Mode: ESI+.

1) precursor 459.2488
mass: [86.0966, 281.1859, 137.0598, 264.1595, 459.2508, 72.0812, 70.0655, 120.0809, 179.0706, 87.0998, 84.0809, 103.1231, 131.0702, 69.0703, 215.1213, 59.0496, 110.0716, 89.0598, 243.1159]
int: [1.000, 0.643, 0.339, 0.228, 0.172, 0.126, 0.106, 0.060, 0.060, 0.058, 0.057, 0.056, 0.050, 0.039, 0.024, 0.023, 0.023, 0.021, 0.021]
annotation: ["C5H12N+", "C15H25N2O3+ (loss of C10H10O3)", "C8H9O2+", "C15H22NO3+ (loss of C10H13NO3)", "precursor", "C4H10N+", "C4H8N+", "C8H10N+", "C10H11O3+", null, "C5H10N+", "C5H15N2+", "C6H11O3+", null, null, null, null, null, null]
Result: Ion C25H35N2O6+, likely [M+H]+ of C25H34N2O6; structure open. Class: Phenols. Confidence 0.98. Eluted at 3.5 min.
Ranked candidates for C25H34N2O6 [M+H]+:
- COc1cc(CCC(=O)NCCCCCNC(=O)CCc2ccc(O)c(OC)c2)ccc1O (in silico): 16%
- COc1ccc(CCC(=O)NCCCCCNC(=O)CCc2ccc(OC)c(O)c2)cc1O (in silico): 4%
- other: 80%

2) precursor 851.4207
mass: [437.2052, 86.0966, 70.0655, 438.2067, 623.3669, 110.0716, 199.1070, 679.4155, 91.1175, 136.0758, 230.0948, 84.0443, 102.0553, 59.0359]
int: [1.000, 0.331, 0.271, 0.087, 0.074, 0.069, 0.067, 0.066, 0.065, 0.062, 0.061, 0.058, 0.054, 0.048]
annotation: [null, "C5H12N+", "C4H8N+", null, null, "C5H8N3+", "C9H15N2O3+", null, null, "C8H10NO+", "C15H13NNa+", "C4H6NO+", "C4H8NO2+", null]
Result: Ion C46H60N4NaO10+, likely [2M+Na]+ of C23H30N2O5; structure open. This ion alone may not settle the call. Confidence 0.92. Eluted at 3.3 min.

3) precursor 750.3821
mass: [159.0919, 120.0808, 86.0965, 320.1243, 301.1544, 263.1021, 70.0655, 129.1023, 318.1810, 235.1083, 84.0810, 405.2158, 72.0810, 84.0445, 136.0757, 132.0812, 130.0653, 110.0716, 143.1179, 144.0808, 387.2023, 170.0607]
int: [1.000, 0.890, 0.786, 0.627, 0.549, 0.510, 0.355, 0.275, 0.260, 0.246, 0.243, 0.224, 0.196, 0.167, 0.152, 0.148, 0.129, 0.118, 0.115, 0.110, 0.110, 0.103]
annotation: ["C10H11N2+", "C8H10N+", "C5H12N+", "C15H18N3O5+", "C17H21N2O3+", "C13H15N2O4+", "C4H8N+", "C6H13N2O+", "C17H24N3O3+", "C12H15N2O3+", "C5H10N+", null, "C4H10N+", "C4H6NO+", "C8H10NO+", "C9H10N+", "C9H8N+", "C5H8N3+", "C7H15N2O+", "C10H10N+", null, "C11H8NO+"]
Result: Ion C38H52N7O9+, likely [M+H]+ of C38H51N7O9; structure open. Class: Polypeptides. Confidence 0.94. Eluted at 4.0 min.

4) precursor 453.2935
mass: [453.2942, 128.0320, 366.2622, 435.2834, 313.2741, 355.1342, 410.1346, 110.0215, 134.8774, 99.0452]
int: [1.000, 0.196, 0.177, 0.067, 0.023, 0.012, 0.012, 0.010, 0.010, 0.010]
annotation: ["precursor", "C3H7NNaO3+", "C19H37NNaO4+ (loss of C3H5NO2)", "C22H40N2NaO5+ (loss of H2O)", "C19H37O3+ (loss of C3H5N2NaO3)", null, null, "C3H5NNaO2+", null, null]
Result: Ion C22H42N2NaO6+, likely [M+Na]+ of C22H42N2O6; structure open. Class: Carboxylic acids and derivatives. Confidence 0.98. Eluted at 6.2 min.
Ranked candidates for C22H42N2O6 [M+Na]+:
- N-3-hydroxy-13-methyl-hexadecanoyl glycyl-serine, CC(C)CCCCCCCCCCCC(O)CC(=O)NCC(=O)NC(CO)C(=O)O: 44%
- CCCCCCCCCCCCCCC(O)CC(=O)NCC(=O)NC(CO)C(=O)O (in silico): 5%
- other: 51%

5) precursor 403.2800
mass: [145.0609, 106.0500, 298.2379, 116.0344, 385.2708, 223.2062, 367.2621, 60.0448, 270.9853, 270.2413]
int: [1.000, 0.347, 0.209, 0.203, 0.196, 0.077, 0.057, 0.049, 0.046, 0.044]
annotation: ["C5H9N2O3+", "C3H8NO3+", "C17H32NO3+ (loss of C3H7NO3)", "C4H6NO3+", "C20H37N2O5+ (loss of H2O)", "C15H27O+ (loss of C5H12N2O5)", null, "C2H6NO+", null, null]
Result: Ion C20H39N2O6+, likely [M+H]+ of C20H38N2O6; structure open. Confidence 0.99. Eluted at 5.7 min.
Ranked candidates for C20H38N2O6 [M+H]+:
- CC(C)CCCCCCCCCC(O)CC(=O)NCC(=O)NC(CO)C(=O)O (in silico): 12%
- CCCCCCCCCCCCC(O)CC(=O)NCC(=O)NC(CO)C(=O)O (in silico): 6%
- other: 82%

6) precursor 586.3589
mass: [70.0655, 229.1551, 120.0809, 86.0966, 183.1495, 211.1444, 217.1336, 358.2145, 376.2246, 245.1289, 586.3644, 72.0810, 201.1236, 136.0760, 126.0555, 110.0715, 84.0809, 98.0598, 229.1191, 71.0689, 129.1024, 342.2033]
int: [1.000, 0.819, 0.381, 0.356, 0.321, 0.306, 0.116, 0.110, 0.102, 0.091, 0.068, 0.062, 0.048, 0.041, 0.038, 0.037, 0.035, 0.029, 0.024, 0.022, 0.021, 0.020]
annotation: ["C4H8N+", "C11H21N2O3+", "C8H10N+", "C5H12N+", "C10H19N2O+", "C11H19N2O2+", "C13H17N2O+", "C22H30O4+•", null, "C14H17N2O2+", "precursor", "C4H10N+", "C9H17N2O3+", "C8H10NO+", null, null, null, null, null, null, null, null]
Result: Ion C31H48N5O6+, likely [M+H]+ of C31H47N5O6; structure open. Confidence 0.99. Eluted at 3.8 min.

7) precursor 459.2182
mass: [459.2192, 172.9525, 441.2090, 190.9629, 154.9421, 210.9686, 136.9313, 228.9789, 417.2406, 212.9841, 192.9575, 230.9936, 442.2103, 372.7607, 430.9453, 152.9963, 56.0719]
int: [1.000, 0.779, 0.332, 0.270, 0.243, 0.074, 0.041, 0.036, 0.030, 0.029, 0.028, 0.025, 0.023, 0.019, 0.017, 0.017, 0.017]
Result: Not annotated. Eluted at 6.5 min.

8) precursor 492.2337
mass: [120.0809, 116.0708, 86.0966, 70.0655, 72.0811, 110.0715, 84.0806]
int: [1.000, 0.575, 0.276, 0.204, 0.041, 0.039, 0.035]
annotation: ["C8H10N+", "C5H10NO2+", "C5H12N+", "C4H8N+", "C4H10N+", null, null]
Result: Ion formula C24H34N3O8+; adduct and structure open. Confidence 0.99. Eluted at 3.8 min.

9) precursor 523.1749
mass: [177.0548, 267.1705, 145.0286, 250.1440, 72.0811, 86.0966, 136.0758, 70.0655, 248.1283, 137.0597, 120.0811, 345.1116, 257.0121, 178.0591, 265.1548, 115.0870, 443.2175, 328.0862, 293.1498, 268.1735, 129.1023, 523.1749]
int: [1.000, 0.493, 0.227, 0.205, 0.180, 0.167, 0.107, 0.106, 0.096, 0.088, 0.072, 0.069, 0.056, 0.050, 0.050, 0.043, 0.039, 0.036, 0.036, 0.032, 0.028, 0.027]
annotation: ["C10H9O3+", "C14H23N2O3+", "C9H5O2+", "C14H20NO3+", "C4H10N+", "C5H12N+", "C8H10NO+", "C4H8N+", "C14H18NO3+", "C8H9O2+", "C8H10N+", null, "C10H9O6S+", null, "C14H21N2O3+", "C5H11N2O+", null, null, null, null, null, "precursor"]
Result: Ion C24H31N2O9S+, likely [M+H]+ of C24H30N2O9S; structure open. Confidence 0.94. Eluted at 3.1 min.
Ranked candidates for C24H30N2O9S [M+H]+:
- COc1cc(CCC(=O)NCCCCNC(=O)C=Cc2ccc(OS(=O)(=O)O)c(OC)c2)ccc1O (in silico): 18%
- other: 82%

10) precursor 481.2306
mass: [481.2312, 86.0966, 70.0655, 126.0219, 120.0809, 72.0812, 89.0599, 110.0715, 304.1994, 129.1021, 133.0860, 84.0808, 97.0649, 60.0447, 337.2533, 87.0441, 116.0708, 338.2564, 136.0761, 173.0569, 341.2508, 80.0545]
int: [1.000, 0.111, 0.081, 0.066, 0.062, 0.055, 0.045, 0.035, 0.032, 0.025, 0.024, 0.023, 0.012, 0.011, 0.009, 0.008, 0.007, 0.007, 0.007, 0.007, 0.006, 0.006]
annotation: ["precursor", "C5H12N+", "C4H8N+", null, "C8H10N+", "C4H10N+", null, null, null, "C6H13N2O+", null, "C5H10N+", "C6H9O+", "C2H6NO+", "C24H33O+ (loss of CHN2NaO5)", "C4H7O2+", "C5H10NO2+", null, "C8H10NO+", "C9H10NaO2+", null, null]
Result: Ion C25H34N2NaO6+, likely [M+Na]+ of C25H34N2O6; structure open. This ion alone may not settle the call. Confidence 0.92. Eluted at 3.5 min.

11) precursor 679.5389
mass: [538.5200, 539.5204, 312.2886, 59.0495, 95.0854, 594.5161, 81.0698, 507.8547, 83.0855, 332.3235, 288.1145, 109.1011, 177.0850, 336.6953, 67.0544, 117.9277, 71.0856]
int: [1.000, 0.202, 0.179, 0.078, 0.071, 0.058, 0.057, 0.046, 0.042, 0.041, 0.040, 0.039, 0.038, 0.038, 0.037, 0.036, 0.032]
annotation: ["C34H68NO3+ (loss of C2H8NO4P)", null, null, "C3H7O+", "C7H11+", null, "C6H9+", null, "C6H11+", null, null, null, null, null, null, null, null]
Result: Ion C36H76N2O7P+, likely [M+H]+ of C36H75N2O7P; structure open. Class: Organic phosphoric acids and derivatives. Confidence 0.93. Eluted at 8.7 min.

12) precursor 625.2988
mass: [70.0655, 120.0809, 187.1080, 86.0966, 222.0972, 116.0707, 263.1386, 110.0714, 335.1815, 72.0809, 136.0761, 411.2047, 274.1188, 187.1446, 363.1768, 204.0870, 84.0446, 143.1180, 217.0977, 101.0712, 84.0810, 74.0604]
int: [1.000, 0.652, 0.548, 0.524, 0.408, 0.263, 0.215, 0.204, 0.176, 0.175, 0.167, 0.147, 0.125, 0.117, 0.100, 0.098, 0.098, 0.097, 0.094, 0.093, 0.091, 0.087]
annotation: ["C4H8N+", "C8H10N+", "C8H15N2O3+", "C5H12N+", "C8H16NO6+", "C5H10NO2+", "C14H19N2O3+", "C5H8N3+", "C14H27N2O7+", "C4H10N+", "C8H10NO+", null, "C14H16N3O3+", "C9H19N2O2+", null, "C8H14NO5+", "C4H6NO+", "C7H15N2O+", "C12H13N2O2+", "C4H9N2O+", "C5H10N+", "C3H8NO+"]
Result: Ion C31H41N6O8+, likely [M+H]+ of C31H40N6O8; structure open. Confidence 0.91. Eluted at 3.0 min.
Ranked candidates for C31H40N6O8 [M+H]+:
- CC(NC(=O)C1CCCN1C(=O)C(Cc1ccccc1)NC(=O)CNC(=O)C(CO)NC(=O)C(N)Cc1ccccc1)C(=O)O (in silico): 21%
- other: 79%

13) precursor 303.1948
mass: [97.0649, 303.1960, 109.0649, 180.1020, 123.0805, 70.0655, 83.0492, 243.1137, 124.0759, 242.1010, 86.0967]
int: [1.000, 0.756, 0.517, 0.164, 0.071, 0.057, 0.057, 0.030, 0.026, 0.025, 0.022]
annotation: ["C6H9O+", "precursor", "C7H9O+ (loss of C12H18O2)", null, "C8H11O+ (loss of C11H16O2)", null, "C5H7O+", null, null, null, null]
Result: Ion C19H27O3+, likely [M+H]+ of C19H26O3; structure open. Confidence 0.99. Eluted at 3.5 min.
Ranked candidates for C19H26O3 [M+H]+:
- 16alpha-hydroxyandrost-4-ene-3,17-dione, CC12CCC3C(CCC4=CC(=O)CCC43C)C1CC(O)C2=O: 48%
- CC12CCC3C(CCC4=CC(=O)CCC43C)C1CC(=O)OC2: 8%
- 15beta-hydroxyandrostenedione, CC12CCC(=O)C=C1CCC1C2CCC2(C)C(=O)CC(O)C12: 5%
- Testololactone, CC12CCC3C(CC=C4CC(=O)CCC43C)C1CCC(=O)O2 (in silico): 4%
- 12beta-hydroxyandrost-4-ene-3,17-dione, CC12CCC(=O)C=C1CCC1C2CC(O)C2(C)C(=O)CCC12: 4%
- other: 31%

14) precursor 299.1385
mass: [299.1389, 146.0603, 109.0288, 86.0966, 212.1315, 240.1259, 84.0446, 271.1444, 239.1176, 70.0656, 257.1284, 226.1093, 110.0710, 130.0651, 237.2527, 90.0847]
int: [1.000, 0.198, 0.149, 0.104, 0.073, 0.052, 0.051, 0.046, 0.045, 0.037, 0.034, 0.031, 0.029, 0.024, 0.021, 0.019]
annotation: ["precursor", "C9H8NO+ (loss of C8H11NO2)", "C6H5O2+ (loss of C11H14N2O)", "C5H12N+", "C14H16N2+•", "C15H16N2O+•", "C4H6NO+", "C16H19N2O2+ (loss of CO)", "C15H15N2O+ (loss of C2H4O2)", "C4H8N+", "C15H17N2O2+ (loss of C2H2O)", "C14H14N2O+•", null, "C9H8N+ (loss of C8H11NO3)", null, null]
Result: C17H19N2O3+ fits the precursor and fragments; [M+H]+ of C17H18N2O3. Structure not assigned. Eluted at 3.5 min.

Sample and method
Organism or sample type: Mus musculus
Acquired on: Q Exactive
Sample: material: caecum; extract: methanol-water (1:1); method: reverse phase C18, positive ESI, Q Exactive
Project: ABX 3D Mouse Plates 1-16
